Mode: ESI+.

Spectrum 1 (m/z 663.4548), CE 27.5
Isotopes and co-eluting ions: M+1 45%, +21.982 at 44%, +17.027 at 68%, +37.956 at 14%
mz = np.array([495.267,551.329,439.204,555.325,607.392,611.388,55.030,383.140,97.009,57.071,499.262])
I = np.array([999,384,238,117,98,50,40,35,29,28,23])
label = ["C30H40O4P+","C34H48O4P+","C26H32O4P+","","C38H56O4P+","","","","","",""]
C42H63O4P, seen as [M+H]+. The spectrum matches Tris(2,4-di-tert-butylphenyl)phosphate, CC(C)(C)c1ccc(OP(=O)(Oc2ccc(C(C)(C)C)cc2C(C)(C)C)Oc2ccc(C(C)(C)C)cc2C(C)(C)C)c(C(C)(C)C)c1 (MSI level 2). Class: Organic phosphoric acids and derivatives. tR 881 s.

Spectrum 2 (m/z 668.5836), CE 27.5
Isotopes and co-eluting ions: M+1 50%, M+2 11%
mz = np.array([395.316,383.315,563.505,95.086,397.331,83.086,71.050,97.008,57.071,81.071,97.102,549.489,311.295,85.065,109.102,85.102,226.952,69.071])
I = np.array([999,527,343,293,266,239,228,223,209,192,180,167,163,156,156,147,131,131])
label = ["C24H43O4+","C23H43O4+","C36H67O4+","C7H11+","C24H45O4+","C6H11+","C4H7O+","","C4H9+","C6H9+","C7H13+","C35H65O4+","C20H39O2+","C5H9O+","C8H13+","C6H13+","","C5H9+"]
Composition C40H78NO6+; not identified further. Likely class: Glycerolipids. Estimated probability 0.94. tR 884 s.

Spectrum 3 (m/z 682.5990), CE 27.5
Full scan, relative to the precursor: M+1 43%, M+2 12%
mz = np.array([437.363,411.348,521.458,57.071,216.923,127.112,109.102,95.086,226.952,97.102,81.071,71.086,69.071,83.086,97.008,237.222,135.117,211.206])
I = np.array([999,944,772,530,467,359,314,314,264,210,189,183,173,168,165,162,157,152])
label = ["C27H49O4+","C25H47O4+","C33H61O4+","C4H9+","","C8H15O+","C8H13+","C7H11+","","C7H13+","C6H9+","C5H11+","C5H9+","C6H11+","","C16H29O+","C10H15+","C14H27O+"]
[M+NH4]+ of TG 38:1, C41H76O6 (rule-based lipid annotation). Sum composition; the individual chains are not resolved. tR 885 s.

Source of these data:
Species: Homo sapiens
Instrument: Thermo Q Exactive Orbitrap
Treatment: adipogenic differentiation cocktail
Time: day 12
Method: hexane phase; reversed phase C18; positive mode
Extract: hexane phase
Strain: TERT-hWA
Material: Adipocyte spheroids
Data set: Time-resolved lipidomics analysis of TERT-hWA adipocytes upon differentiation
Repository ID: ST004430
